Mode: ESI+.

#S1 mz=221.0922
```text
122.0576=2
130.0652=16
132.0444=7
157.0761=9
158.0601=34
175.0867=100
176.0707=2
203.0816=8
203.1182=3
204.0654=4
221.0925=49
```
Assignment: The ion is C11H13N2O3+. Class: Indoles and derivatives. Confidence 1.00. tR 1.5 min.
Annotated peaks: 130.0652 = C9H8N+; 132.0444 = C8H6NO+; 157.0761 = C10H9N2+; 158.0601 = C10H8NO+; 175.0867 = C10H11N2O+; 203.0816 = C11H11N2O2+; 221.0925 = C11H13N2O3+ (precursor)

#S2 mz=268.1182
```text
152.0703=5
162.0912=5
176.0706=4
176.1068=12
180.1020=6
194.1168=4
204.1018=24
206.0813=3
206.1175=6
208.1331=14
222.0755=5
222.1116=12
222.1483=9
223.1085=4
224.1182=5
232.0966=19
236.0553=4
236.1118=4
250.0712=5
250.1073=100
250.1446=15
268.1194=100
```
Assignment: C13H18NO5+; most likely C13H17NO5 as [M+H]+. No structure assigned. Confidence 0.91. tR 2.0 min.
Annotated peaks: 152.0703 = C8H10NO2+; 162.0912 = C10H12NO+; 176.0706 = C10H10NO2+; 176.1068 = C11H14NO+; 180.1020 = C10H14NO2+; 194.1168 = C11H16NO2+; 204.1018 = C12H14NO2+; 206.1175 = C12H16NO2+; 222.0755 = C11H12NO4+; 222.1116 = C12H16NO3+; 232.0966 = C13H14NO3+; 250.1073 = C13H16NO4+; 268.1194 = C13H18NO5+ (precursor)

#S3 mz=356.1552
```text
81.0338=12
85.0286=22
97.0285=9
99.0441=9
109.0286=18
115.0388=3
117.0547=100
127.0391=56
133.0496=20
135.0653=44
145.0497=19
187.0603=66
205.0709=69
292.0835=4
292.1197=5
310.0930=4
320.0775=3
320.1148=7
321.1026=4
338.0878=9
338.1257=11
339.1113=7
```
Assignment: C13H26NO10+; most likely C13H22O10 as [M+NH4]+. No structure assigned. Class: Glycerolipids. Confidence 0.99. tR 2.5 min.
Annotated peaks: 81.0338 = C5H5O+; 85.0286 = C4H5O2+; 97.0285 = C5H5O2+; 99.0441 = C5H7O2+; 109.0286 = C6H5O2+; 117.0547 = C5H9O3+; 127.0391 = C6H7O3+; 133.0496 = C5H9O4+; 135.0653 = C5H11O4+; 145.0497 = C6H9O4+; 187.0603 = C8H11O5+; 205.0709 = C8H13O6+

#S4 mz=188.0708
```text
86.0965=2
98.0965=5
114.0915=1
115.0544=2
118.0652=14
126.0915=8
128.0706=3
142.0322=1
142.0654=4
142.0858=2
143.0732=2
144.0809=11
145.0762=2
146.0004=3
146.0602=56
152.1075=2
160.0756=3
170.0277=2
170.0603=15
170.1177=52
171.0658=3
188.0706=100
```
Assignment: The ion is C11H10NO2+. Confidence 1.00. tR 2.6 min.
Annotated peaks: 118.0652 = C8H8N+; 142.0654 = C10H8N+; 144.0809 = C10H10N+; 146.0602 = C9H8NO+; 160.0756 = C10H10NO+; 170.0603 = C11H8NO+; 188.0706 = C11H10NO2+ (precursor)

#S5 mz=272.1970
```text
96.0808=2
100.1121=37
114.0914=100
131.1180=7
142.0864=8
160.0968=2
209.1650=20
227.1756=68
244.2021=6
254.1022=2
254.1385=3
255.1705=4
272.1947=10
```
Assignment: The ion is C13H26N3O3+. Class: Carboxylic acids and derivatives. Confidence 0.95. tR 2.9 min.
Structure candidates for C13H25N3O3 [M+H]+, most likely first: NC(=O)CCCCCNC(=O)CCCCCNC=O (in silico) 0.10; none of these 0.90
Annotated peaks: 100.1121 = C6H14N+; 114.0914 = C6H12NO+; 131.1180 = C6H15N2O+; 142.0864 = C7H12NO2+; 209.1650 = C12H21N2O+; 227.1756 = C12H23N2O2+; 244.2021 = C12H26N3O2+; 272.1947 = C13H26N3O3+ (precursor)

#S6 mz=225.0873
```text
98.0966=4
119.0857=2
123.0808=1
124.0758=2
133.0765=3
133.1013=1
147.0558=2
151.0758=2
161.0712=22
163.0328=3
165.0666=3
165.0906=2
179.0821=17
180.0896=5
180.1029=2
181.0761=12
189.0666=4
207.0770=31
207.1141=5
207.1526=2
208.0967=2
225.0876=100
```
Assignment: C10H13N2O4+; most likely C10H12N2O4 as [M+H]+. No structure assigned. Confidence 0.93. tR 3.1 min.
Annotated peaks: 119.0857 = C9H11+; 124.0758 = C7H10NO+; 133.0765 = C8H9N2+; 147.0558 = C8H7N2O+; 151.0758 = C9H11O2+; 161.0712 = C9H9N2O+; 165.0666 = C8H9N2O2+; 179.0821 = C9H11N2O2+; 180.0896 = C9H12N2O2+•; 189.0666 = C10H9N2O2+; 207.0770 = C10H11N2O3+; 225.0876 = C10H13N2O4+ (precursor)

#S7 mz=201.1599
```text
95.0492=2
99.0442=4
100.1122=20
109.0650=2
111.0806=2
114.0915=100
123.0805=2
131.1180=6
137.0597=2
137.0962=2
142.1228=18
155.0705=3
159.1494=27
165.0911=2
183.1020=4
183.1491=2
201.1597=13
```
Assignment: The ion is C10H21N2O2+. Confidence 1.00. tR 3.1 min.
Annotated peaks: 100.1122 = C6H14N+; 114.0915 = C6H12NO+; 131.1180 = C6H15N2O+; 142.1228 = C8H16NO+; 159.1494 = C8H19N2O+; 201.1597 = C10H21N2O2+ (precursor)

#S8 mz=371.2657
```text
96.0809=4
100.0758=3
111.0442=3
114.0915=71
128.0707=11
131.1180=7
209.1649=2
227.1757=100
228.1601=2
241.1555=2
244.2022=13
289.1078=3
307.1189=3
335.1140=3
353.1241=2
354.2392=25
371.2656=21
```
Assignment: C18H35N4O4+; most likely C18H34N4O4 as [M+H]+. No structure assigned. Class: Fatty Acyls. Confidence 0.96. tR 3.2 min.
Structure candidates for C18H34N4O4 [M+H]+, most likely first: NC(=O)CCCCCNC(=O)CCCCCNC(=O)CCCCC(N)=O (in silico) 0.22; none of these 0.78
Annotated peaks: 114.0915 = C6H12NO+; 128.0707 = C6H10NO2+; 131.1180 = C6H15N2O+; 227.1757 = C12H23N2O2+; 244.2022 = C12H26N3O2+; 354.2392 = C18H32N3O4+; 371.2656 = C18H35N4O4+ (precursor)

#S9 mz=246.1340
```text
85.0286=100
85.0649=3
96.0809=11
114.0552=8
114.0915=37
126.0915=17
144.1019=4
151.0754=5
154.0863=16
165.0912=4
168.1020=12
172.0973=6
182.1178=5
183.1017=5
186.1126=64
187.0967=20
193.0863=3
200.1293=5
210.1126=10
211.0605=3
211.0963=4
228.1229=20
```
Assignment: acylcarnitine; CAR 4:1;O; C11H19NO5; [M+H]+. tR 3.3 min.
Annotated peaks: 85.0286 = C4H5O2+; 96.0809 = C6H10N+; 114.0552 = C5H8NO2+; 114.0915 = C6H12NO+; 126.0915 = C7H12NO+; 144.1019 = C7H14NO2+; 151.0754 = C9H11O2+; 154.0863 = C8H12NO2+; 168.1020 = C9H14NO2+; 172.0973 = C8H14NO3+; 182.1178 = C10H16NO2+; 183.1017 = C10H15O3+; 186.1126 = C9H16NO3+; 187.0967 = C9H15O4+; 210.1126 = C11H16NO3+; 211.0963 = C11H15O4+; 228.1229 = C11H18NO4+

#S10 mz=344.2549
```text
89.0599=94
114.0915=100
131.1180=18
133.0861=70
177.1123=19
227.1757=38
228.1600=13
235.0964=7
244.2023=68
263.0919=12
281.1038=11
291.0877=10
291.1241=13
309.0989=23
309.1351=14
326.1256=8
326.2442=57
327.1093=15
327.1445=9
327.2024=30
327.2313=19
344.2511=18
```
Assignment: C17H34N3O4+; most likely C17H33N3O4 as [M+H]+. No structure assigned. Confidence 0.91. tR 3.4 min.
Annotated peaks: 114.0915 = C6H12NO+; 131.1180 = C6H15N2O+; 227.1757 = C12H23N2O2+; 228.1600 = C12H22NO3+; 244.2023 = C12H26N3O2+; 326.2442 = C17H32N3O3+; 344.2511 = C17H34N3O4+ (precursor)

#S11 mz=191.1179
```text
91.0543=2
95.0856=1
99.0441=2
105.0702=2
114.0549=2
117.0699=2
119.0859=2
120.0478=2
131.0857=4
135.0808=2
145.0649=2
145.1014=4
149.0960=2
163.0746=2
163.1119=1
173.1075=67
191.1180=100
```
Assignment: The ion is C11H15N2O+. Confidence 0.99. tR 3.8 min.
Annotated peaks: 131.0857 = C10H11+; 173.1075 = C11H13N2+; 191.1180 = C11H15N2O+ (precursor)

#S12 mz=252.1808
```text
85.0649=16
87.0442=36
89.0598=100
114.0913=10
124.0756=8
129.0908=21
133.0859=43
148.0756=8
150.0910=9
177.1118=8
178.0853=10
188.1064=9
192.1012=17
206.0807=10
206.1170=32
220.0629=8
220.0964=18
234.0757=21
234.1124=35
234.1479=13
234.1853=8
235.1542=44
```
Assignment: C11H26NO5+; most likely C11H22O5 as [M+NH4]+. No structure assigned. Class: Organooxygen compounds. Confidence 0.99. tR 4.2 min.
Structure candidates for C11H22O5 [M+NH4]+, most likely first: 2-[2-[2-(2-prop-2-enoxyethoxy)ethoxy]ethoxy]ethanol, C=CCOCCOCCOCCOCCO 0.23; none of these 0.77
Annotated peaks: 85.0649 = C5H9O+; 87.0442 = C4H7O2+; 89.0598 = C4H9O2+; 129.0908 = C7H13O2+; 133.0859 = C6H13O3+; 150.0910 = C9H12NO+; 177.1118 = C8H17O4+; 235.1542 = C11H23O5+

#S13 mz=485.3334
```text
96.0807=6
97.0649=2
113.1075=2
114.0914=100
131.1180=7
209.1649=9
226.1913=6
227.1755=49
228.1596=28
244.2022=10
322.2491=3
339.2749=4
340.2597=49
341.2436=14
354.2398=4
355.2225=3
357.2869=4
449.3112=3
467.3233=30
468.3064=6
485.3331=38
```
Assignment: C24H45N4O6+; most likely C24H44N4O6 as [M+H]+. No structure assigned. Class: Carboxylic acids and derivatives. Confidence 0.92. tR 4.3 min.
Annotated peaks: 96.0807 = C6H10N+; 114.0914 = C6H12NO+; 131.1180 = C6H15N2O+; 209.1649 = C12H21N2O+; 226.1913 = C12H24N3O+; 227.1755 = C12H23N2O2+; 228.1596 = C12H22NO3+; 244.2022 = C12H26N3O2+; 340.2597 = C18H34N3O3+; 341.2436 = C18H33N2O4+; 357.2869 = C18H37N4O3+; 467.3233 = C24H43N4O5+; 468.3064 = C24H42N3O6+; 485.3331 = C24H45N4O6+ (precursor)

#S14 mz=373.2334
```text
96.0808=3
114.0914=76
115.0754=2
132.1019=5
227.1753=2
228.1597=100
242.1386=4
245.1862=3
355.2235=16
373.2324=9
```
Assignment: C18H33N2O6+; most likely C18H32N2O6 as [M+H]+. No structure assigned. Class: Carboxylic acids and derivatives. Confidence 0.94. tR 4.4 min.
Structure candidates for C18H32N2O6 [M+H]+, most likely first: O=C(O)CCCCCNC(=O)CCCCC(=O)NCCCCCC(=O)O 0.18; O=C(O)CCCCCNC(=O)CCCCCNC(=O)CCCCC(=O)O (in silico) 0.15; none of these 0.67
Annotated peaks: 114.0914 = C6H12NO+; 132.1019 = C6H14NO2+; 228.1597 = C12H22NO3+; 355.2235 = C18H31N2O5+; 373.2324 = C18H33N2O6+ (precursor)

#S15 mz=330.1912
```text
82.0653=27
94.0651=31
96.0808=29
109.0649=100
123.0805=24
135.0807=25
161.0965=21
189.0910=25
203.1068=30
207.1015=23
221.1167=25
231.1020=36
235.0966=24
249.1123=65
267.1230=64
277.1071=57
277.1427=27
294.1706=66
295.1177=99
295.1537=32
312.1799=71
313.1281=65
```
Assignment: The ion is C16H28NO6+. Confidence 0.99. tR 4.5 min.
Annotated peaks: 82.0653 = C5H8N+; 94.0651 = C6H8N+; 96.0808 = C6H10N+; 109.0649 = C7H9O+; 135.0807 = C9H11O+; 161.0965 = C11H13O+; 203.1068 = C13H15O2+; 221.1167 = C13H17O3+; 231.1020 = C14H15O3+; 235.0966 = C13H15O4+; 249.1123 = C14H17O4+; 267.1230 = C14H19O5+; 277.1427 = C16H21O4+; 294.1706 = C16H24NO4+; 295.1537 = C16H23O5+; 312.1799 = C16H26NO5+

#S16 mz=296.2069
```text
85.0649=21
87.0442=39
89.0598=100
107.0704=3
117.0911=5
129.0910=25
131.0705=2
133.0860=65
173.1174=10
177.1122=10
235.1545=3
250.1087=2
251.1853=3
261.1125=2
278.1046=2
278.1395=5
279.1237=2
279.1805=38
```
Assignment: C13H30NO6+; most likely C13H26O6 as [M+NH4]+. No structure assigned. Confidence 0.98. tR 4.6 min.
Structure candidates for C13H26O6 [M+NH4]+, most likely first: C=CCOCCOCCOCCOCCOCCO 0.49; none of these 0.51
Annotated peaks: 85.0649 = C5H9O+; 87.0442 = C4H7O2+; 89.0598 = C4H9O2+; 117.0911 = C6H13O2+; 129.0910 = C7H13O2+; 133.0860 = C6H13O3+; 177.1122 = C8H17O4+; 279.1805 = C13H27O6+

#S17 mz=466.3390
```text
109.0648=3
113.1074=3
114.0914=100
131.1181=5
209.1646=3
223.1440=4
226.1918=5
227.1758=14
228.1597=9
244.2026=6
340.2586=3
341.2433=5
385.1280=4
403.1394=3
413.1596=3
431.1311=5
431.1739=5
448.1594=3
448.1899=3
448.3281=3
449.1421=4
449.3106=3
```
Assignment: Ion C24H44N5O4+; neutral C24H43N5O4, RDBE 6; structure open. tR 4.6 min.
Annotated peaks: 114.0914 = C6H12NO+; 131.1181 = C6H15N2O+; 223.1440 = C12H19N2O2+; 226.1918 = C12H24N3O+; 227.1758 = C12H23N2O2+; 228.1597 = C12H22NO3+; 244.2026 = C12H26N3O2+; 341.2433 = C18H33N2O4+

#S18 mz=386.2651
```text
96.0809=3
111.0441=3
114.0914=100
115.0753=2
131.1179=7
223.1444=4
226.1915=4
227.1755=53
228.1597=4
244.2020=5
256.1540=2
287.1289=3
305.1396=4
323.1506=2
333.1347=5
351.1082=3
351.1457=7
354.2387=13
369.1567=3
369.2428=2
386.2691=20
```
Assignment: C19H36N3O5+; most likely C19H35N3O5 as [M+H]+. No structure assigned. Class: Fatty Acyls. Confidence 0.97. tR 4.6 min.
Annotated peaks: 114.0914 = C6H12NO+; 131.1179 = C6H15N2O+; 226.1915 = C12H24N3O+; 227.1755 = C12H23N2O2+; 244.2020 = C12H26N3O2+; 354.2387 = C18H32N3O4+; 386.2691 = C19H36N3O5+ (precursor)

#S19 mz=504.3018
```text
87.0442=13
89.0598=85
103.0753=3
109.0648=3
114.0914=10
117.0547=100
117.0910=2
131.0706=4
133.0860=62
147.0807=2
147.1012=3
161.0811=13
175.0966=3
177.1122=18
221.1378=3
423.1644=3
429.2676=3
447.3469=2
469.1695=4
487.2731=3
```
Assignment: The ion is C21H46NO12+. Class: Carboxylic acids and derivatives. Confidence 0.99. tR 4.8 min.
Annotated peaks: 87.0442 = C4H7O2+; 89.0598 = C4H9O2+; 117.0547 = C5H9O3+; 131.0706 = C6H11O3+; 133.0860 = C6H13O3+; 161.0811 = C7H13O4+; 177.1122 = C8H17O4+

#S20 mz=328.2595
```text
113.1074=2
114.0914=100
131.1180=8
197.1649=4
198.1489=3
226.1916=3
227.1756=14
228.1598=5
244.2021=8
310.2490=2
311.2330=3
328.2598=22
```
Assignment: C17H34N3O3+; most likely C17H33N3O3 as [M+H]+. No structure assigned. Class: Fatty Acyls. Confidence 0.93. tR 4.9 min.
Structure candidates for C17H33N3O3 [M+H]+, most likely first: CCCCC(=O)NCCCCCC(=O)NCCCCCC(N)=O (in silico) 0.15; none of these 0.85
Annotated peaks: 114.0914 = C6H12NO+; 131.1180 = C6H15N2O+; 227.1756 = C12H23N2O2+; 228.1598 = C12H22NO3+; 244.2021 = C12H26N3O2+; 328.2598 = C17H34N3O3+ (precursor)

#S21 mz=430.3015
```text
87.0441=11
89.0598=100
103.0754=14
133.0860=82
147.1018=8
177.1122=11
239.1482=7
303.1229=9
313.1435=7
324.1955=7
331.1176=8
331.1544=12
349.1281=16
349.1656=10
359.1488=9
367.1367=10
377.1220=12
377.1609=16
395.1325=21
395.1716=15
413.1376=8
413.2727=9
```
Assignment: C19H44NO9+; most likely C19H40O9 as [M+NH4]+. No structure assigned. Class: Organooxygen compounds. Confidence 0.97. tR 4.9 min.
Annotated peaks: 87.0441 = C4H7O2+; 89.0598 = C4H9O2+; 103.0754 = C5H11O2+; 133.0860 = C6H13O3+; 147.1018 = C7H15O3+; 177.1122 = C8H17O4+; 239.1482 = C10H23O6+

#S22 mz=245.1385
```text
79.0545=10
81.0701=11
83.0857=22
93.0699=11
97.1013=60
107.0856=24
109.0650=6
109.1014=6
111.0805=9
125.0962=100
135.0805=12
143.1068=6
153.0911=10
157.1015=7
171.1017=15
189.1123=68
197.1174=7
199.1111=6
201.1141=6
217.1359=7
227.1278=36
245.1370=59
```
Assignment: The ion is C12H21O5+. Confidence 0.99. tR 5.0 min.
Annotated peaks: 79.0545 = C6H7+; 81.0701 = C6H9+; 83.0857 = C6H11+; 93.0699 = C7H9+; 97.1013 = C7H13+; 107.0856 = C8H11+; 109.0650 = C7H9O+; 109.1014 = C8H13+; 111.0805 = C7H11O+; 125.0962 = C8H13O+; 135.0805 = C9H11O+; 143.1068 = C8H15O2+; 153.0911 = C9H13O2+; 171.1017 = C9H15O3+; 189.1123 = C9H17O4+; 197.1174 = C11H17O3+; 227.1278 = C12H19O4+; 245.1370 = C12H21O5+ (precursor)

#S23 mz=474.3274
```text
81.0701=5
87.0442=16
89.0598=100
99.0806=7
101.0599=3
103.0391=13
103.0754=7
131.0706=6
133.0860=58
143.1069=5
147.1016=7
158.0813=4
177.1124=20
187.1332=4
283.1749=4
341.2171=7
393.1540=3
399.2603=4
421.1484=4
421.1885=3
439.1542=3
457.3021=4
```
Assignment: C21H48NO10+; most likely C21H44O10 as [M+NH4]+. No structure assigned. Class: Organooxygen compounds. Confidence 0.93. tR 5.1 min.
Structure candidates for C21H44O10 [M+NH4]+, most likely first: CCOCCOCCOCCOCCOCCOCCOCCOCCOCCOC 0.12; none of these 0.88
Annotated peaks: 81.0701 = C6H9+; 87.0442 = C4H7O2+; 89.0598 = C4H9O2+; 99.0806 = C6H11O+; 103.0391 = C4H7O3+; 103.0754 = C5H11O2+; 131.0706 = C6H11O3+; 133.0860 = C6H13O3+; 143.1069 = C8H15O2+; 147.1016 = C7H15O3+; 158.0813 = C7H12NO3+; 177.1124 = C8H17O4+; 283.1749 = C12H27O7+; 341.2171 = C15H33O8+

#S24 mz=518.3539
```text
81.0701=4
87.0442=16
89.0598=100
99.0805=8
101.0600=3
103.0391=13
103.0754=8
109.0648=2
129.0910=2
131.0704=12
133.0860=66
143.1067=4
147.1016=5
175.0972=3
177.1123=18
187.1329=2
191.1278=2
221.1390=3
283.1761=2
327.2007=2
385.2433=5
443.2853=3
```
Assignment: C23H52NO11+; most likely C23H48O11 as [M+NH4]+. No structure assigned. Class: Organooxygen compounds. Confidence 0.94. tR 5.2 min.
Annotated peaks: 81.0701 = C6H9+; 87.0442 = C4H7O2+; 89.0598 = C4H9O2+; 99.0805 = C6H11O+; 103.0391 = C4H7O3+; 103.0754 = C5H11O2+; 131.0704 = C6H11O3+; 133.0860 = C6H13O3+; 143.1067 = C8H15O2+; 147.1016 = C7H15O3+; 177.1123 = C8H17O4+; 385.2433 = C17H37O9+

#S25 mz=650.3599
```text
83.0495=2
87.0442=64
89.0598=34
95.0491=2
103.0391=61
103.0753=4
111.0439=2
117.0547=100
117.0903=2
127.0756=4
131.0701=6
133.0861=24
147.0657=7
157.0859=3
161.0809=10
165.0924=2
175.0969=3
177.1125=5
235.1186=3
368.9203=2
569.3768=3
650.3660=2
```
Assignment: C27H56NO16+; most likely C27H52O16 as [M+NH4]+. No structure assigned. Class: Carboxylic acids and derivatives. Confidence 0.96. tR 5.4 min.
Structure candidates for C27H52O16 [M+NH4]+, most likely first: COC(=O)COCCOCCOCCOCCOCCOCCOCCOCCOCCOCCOCCOCC(=O)O 0.30; none of these 0.70
Annotated peaks: 87.0442 = C4H7O2+; 89.0598 = C4H9O2+; 103.0391 = C4H7O3+; 103.0753 = C5H11O2+; 117.0547 = C5H9O3+; 127.0756 = C7H11O2+; 131.0701 = C6H11O3+; 133.0861 = C6H13O3+; 147.0657 = C6H11O4+; 161.0809 = C7H13O4+; 177.1125 = C8H17O4+; 650.3660 = C27H56NO16+ (precursor)

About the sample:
Source given for the study: environmental samples
Instrument: Q Exactive
Preparation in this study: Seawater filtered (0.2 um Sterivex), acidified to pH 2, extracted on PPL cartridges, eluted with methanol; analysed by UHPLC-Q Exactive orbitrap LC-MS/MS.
Sample: setting: dark incubation experiment; material: seawater dissolved organic matter extract; extract: PPL solid-phase extraction, methanol eluate; time: initial
Title: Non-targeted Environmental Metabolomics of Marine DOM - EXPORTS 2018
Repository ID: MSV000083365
